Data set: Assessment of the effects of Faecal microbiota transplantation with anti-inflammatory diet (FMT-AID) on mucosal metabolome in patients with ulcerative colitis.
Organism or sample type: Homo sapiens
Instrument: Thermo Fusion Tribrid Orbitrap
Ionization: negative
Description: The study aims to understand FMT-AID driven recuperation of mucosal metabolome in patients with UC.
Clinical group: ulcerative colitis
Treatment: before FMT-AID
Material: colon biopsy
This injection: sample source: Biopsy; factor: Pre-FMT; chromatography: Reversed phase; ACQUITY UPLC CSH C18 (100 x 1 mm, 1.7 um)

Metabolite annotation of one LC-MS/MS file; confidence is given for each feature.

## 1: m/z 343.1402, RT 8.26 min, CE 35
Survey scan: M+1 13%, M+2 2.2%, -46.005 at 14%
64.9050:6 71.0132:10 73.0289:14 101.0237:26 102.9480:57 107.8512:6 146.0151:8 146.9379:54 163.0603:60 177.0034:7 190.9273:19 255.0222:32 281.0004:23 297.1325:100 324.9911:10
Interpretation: Main product ions: 297.1325 C15H21O6-, 177.0034 C5H5O7-, 163.0603 C6H11O5-, 101.0237 C4H5O3-, 73.0289 C3H5O2-, 71.0132 C3H3O2-. Ion formula C16H23O8-; adduct and structure open. Estimated probability 1.00.

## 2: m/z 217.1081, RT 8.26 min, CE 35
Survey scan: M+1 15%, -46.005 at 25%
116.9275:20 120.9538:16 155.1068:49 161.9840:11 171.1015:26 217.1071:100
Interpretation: Ion formula C10H17O5-; adduct and structure open. Estimated probability 0.96.

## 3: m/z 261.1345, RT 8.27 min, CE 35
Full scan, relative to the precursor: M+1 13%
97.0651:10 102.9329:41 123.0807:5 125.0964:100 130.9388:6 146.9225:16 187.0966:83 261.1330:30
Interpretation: Ion formula C12H21O6-; adduct and structure open. Likely class: Hydroxy acids and derivatives. Estimated probability 1.00.

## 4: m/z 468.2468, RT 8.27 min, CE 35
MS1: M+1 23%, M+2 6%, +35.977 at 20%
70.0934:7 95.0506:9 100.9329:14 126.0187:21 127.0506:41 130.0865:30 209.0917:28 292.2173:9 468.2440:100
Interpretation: Ion C21H34N5O7-, likely [M-H]- of C21H35N5O7; structure open. Likely class: Polypeptides. Estimated probability 0.94.

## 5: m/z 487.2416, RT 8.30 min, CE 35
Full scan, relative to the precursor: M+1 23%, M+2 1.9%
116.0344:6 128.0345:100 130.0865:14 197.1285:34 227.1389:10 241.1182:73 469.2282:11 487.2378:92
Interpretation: Fragments: 241.1182 C11H17N2O4-, 128.0345 C5H6NO3-. Ion C21H35N4O9-, likely [M-H]- of C21H36N4O9; structure open. Likely class: Carboxylic acids and derivatives. Estimated probability 0.94.

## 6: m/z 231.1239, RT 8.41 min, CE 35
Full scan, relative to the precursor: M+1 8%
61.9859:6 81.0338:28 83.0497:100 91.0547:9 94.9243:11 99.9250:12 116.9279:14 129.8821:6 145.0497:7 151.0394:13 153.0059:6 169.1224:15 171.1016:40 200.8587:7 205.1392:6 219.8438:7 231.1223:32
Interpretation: Ion formula C11H19O5-; adduct and structure open. Estimated probability 0.93.

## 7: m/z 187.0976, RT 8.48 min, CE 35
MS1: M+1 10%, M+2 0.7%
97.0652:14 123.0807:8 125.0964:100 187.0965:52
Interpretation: Fragments: 125.0964 C8H13O-, 123.0807 C8H11O-, 97.0652 C6H9O-. Ion formula C9H15O4-; adduct and structure open. Likely class: Fatty Acyls. Estimated probability 1.00.

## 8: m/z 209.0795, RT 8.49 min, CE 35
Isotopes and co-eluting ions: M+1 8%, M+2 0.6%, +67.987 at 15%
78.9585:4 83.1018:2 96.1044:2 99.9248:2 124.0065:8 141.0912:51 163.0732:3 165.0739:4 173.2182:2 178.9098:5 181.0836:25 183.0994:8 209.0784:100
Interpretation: Ion formula C9H14NaO4-; adduct and structure open. Another ion of the same compound would help confirm this. Estimated probability 0.98.

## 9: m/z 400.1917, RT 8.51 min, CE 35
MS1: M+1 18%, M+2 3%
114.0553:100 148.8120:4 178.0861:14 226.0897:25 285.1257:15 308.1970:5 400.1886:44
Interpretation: Ion C18H30N3O5S-, likely [M-H]- of C18H31N3O5S; structure open. Likely class: Carboxylic acids and derivatives. Estimated probability 0.97.
Ranked candidates for C18H31N3O5S [M-H]-: CSCCC(NC(C)=O)C(=O)NC(CC(C)C)C(=O)N1CCCC1C(=O)O (in silico): 13%; CCC(C)C(NC(=O)C(CCSC)NC(C)=O)C(=O)N1CCCC1C(=O)O (in silico): 5%; something else: 82%

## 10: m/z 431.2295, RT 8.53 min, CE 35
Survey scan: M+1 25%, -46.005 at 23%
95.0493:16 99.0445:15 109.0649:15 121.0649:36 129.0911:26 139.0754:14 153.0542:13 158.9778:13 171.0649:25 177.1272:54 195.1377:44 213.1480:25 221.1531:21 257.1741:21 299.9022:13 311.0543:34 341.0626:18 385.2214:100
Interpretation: Ion formula C21H35O9-; adduct and structure open. Estimated probability 0.99.

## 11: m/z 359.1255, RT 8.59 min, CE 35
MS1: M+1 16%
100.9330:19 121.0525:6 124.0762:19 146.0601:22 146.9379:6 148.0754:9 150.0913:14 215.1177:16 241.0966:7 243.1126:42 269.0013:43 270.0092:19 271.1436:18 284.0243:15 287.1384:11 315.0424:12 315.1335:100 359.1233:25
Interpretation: Ion C18H19N2O6-, likely [M-H]- of C18H20N2O6; structure open. Likely class: Tetrapyrroles and derivatives. Estimated probability 0.94.
Ranked candidates for C18H20N2O6 [M-H]-: CC1=C(CCC(=O)O)C(=Cc2[nH]c(C=O)c(C)c2CCC(=O)O)NC1=O (in silico): 12%; something else: 88%

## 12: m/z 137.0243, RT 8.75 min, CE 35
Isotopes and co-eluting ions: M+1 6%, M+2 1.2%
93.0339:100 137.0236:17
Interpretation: Ion C7H5O3-, likely [M-H]- of C7H6O3; structure open. Estimated probability 0.99.
Ranked candidates for C7H6O3 [M-H]-: Salicylic acid, O=C(O)c1ccccc1O: 49%; 4-Hydroxybenzoic acid, O=C(O)c1ccc(O)cc1: 18%; something else: 33%

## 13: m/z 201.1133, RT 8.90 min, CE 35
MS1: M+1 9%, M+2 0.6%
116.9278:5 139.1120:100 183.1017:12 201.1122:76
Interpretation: Ion C10H17O4-, likely [M-H]- of C10H18O4; structure open. Likely class: Fatty Acyls. Estimated probability 0.97.

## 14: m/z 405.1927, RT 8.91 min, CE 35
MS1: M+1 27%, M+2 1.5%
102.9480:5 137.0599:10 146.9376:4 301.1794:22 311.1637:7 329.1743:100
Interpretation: Ion formula C22H29O7-; adduct and structure open. Likely class: Steroids and steroid derivatives. Estimated probability 1.00.

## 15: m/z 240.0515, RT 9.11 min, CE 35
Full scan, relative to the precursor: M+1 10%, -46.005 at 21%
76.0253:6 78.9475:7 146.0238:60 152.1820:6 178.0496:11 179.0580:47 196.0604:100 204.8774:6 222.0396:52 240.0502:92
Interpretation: Peaks explained: 222.0396 C10H8NO5-, 196.0604 C9H10NO4-, 178.0496 C9H8NO3-. Ion formula C10H10NO6-; adduct and structure open. Estimated probability 0.99.

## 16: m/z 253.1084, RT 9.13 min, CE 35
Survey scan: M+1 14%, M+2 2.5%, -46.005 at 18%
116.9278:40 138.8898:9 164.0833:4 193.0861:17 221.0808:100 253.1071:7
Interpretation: Ion formula C13H17O5-; adduct and structure open. Estimated probability 0.99.

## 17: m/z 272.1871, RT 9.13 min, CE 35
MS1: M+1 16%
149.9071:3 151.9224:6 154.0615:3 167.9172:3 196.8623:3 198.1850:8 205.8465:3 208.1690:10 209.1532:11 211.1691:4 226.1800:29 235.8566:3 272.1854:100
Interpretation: Ion formula C14H26NO4-; adduct and structure open. Estimated probability 0.99.

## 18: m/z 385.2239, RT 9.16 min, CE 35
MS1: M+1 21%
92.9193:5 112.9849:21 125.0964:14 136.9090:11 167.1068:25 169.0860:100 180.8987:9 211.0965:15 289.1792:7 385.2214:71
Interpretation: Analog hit: TXB2 | CCCCCC(O)C=CC1OC(O)CC(O)C1CC=CCCCC(=O)O | [M-H]- | delta +15.9949 | +O. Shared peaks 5, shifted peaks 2. Ion C20H33O7-, neutral C20H34O7. The scaffold is a hypothesis.

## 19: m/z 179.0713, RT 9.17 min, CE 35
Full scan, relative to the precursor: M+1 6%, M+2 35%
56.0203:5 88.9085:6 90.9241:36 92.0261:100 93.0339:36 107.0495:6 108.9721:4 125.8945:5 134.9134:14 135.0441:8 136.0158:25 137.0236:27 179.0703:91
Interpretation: Ion C10H11O3-, likely [M-H]- of C10H12O3; structure open. Likely class: Benzene and substituted derivatives. Estimated probability 0.96.
Ranked candidates for C10H12O3 [M-H]-: Propylparaben, CCCOC(=O)c1ccc(O)cc1: 26%; propyl 3-hydroxybenzoate, CCCOC(=O)c1cccc(O)c1: 25%; Propyl 2-furanacrylate, CCCOC(=O)C=Cc1ccco1: 7%; Isopropylparaben, CC(C)OC(=O)c1ccc(O)cc1: 4%; something else: 38%

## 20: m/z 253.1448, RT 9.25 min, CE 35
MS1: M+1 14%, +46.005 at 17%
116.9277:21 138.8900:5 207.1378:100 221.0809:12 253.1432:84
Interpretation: Ion formula C14H21O4-; adduct and structure open. Estimated probability 0.99.

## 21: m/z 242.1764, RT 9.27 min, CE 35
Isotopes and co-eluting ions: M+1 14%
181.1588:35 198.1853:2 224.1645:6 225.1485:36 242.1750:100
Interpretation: Main product ions: 225.1485 C13H21O3-, 224.1645 C13H22NO2-, 181.1588 C12H21O-. Ion C13H24NO3-, likely [M-H]- of C13H25NO3; structure open. Likely class: Fatty Acyls. Estimated probability 1.00.
Ranked candidates for C13H25NO3 [M-H]-: 13-amino-13-oxotridecanoic acid, NC(=O)CCCCCCCCCCCC(=O)O (in silico): 17%; something else: 83%

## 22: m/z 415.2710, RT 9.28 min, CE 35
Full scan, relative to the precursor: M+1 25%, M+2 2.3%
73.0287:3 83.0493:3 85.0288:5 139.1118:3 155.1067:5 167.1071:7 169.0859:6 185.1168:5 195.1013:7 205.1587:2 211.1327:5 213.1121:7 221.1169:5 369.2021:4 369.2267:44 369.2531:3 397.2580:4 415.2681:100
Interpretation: Ion formula probably C22H39O7-. Estimated probability 0.79.

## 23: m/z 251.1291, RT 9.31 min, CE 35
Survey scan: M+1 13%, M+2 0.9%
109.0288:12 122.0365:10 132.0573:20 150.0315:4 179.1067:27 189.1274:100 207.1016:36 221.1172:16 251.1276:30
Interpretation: Fragments: 207.1016 C12H15O3-, 189.1274 C13H17O-. Ion C14H19O4-, likely [M-H]- of C14H20O4; structure open. Estimated probability 0.97.
Ranked candidates for C14H20O4 [M-H]-: Frequentin, CCCC=CC=CC1CC(O)C(O)C(=O)C1C=O: 30%; CC1CCCCC2C(=O)C=CC(O)C2CC(=O)O1: 13%; Violaceoid F, CCCCCC=CC1=C(CO)C(=O)C2OC2C1O: 3%; something else: 54%

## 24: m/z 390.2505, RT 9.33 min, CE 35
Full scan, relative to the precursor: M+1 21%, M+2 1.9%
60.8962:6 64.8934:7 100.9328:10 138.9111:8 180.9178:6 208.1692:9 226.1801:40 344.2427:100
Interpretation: Ion formula C19H36NO7-; adduct and structure open. Estimated probability 0.97.

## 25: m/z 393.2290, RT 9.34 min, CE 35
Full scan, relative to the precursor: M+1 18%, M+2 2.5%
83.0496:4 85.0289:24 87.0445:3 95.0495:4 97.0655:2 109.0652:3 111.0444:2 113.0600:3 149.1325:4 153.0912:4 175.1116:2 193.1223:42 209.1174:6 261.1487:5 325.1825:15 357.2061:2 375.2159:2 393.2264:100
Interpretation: Ion C22H33O6-, likely [M-H]- of C22H34O6; structure open. Likely class: Fatty Acyls. Estimated probability 0.97.
Ranked candidates for C22H34O6 [M-H]-: CCC(O)C1CC(O)C(C=CC(O)CC=CCC=CCC=CCCC(=O)O)O1: 15%; CCC(O)C=CC1OC(C(O)CC=CCC=CCC=CCCC(=O)O)CC1O: 10%; CCC1OC(C(O)C=CC(O)CC=CCC=CCC=CCCC(=O)O)CC1O: 6%; CCC=CCC(O)C1CC(O)C(C=CC(O)CC=CCC=CCCC(=O)O)O1: 3%; something else: 66%

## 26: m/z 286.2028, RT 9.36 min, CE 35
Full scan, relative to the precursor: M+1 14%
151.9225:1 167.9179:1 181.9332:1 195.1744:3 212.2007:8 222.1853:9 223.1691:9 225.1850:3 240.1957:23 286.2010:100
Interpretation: Assigned ions: 240.1957 C14H26NO2-, 223.1691 C14H23O2-, 222.1853 C14H24NO-, 212.2007 C13H26NO-. Ion formula C15H28NO4-; adduct and structure open. Estimated probability 0.98.

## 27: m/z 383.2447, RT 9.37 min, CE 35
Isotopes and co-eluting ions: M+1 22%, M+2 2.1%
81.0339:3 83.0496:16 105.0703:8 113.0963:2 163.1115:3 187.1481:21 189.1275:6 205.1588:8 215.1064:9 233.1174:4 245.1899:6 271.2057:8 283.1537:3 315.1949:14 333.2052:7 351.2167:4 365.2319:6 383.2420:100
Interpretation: Ion C21H35O6-, likely [M-H]- of C21H36O6; structure open. Likely class: Fatty Acyls. Estimated probability 0.99.

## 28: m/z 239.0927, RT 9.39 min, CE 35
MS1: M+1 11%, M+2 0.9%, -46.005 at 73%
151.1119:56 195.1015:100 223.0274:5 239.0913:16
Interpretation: CMPF, C12H16O5, [M-H]-, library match (level 2). SMILES CCCc1oc(CCC(=O)O)c(C(=O)O)c1C. Class: Fatty Acyls.

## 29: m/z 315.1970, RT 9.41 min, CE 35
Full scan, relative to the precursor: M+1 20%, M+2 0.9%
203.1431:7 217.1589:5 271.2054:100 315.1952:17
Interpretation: Ion formula C20H27O3-; adduct and structure open. Likely class: Fatty Acyls. Estimated probability 1.00.
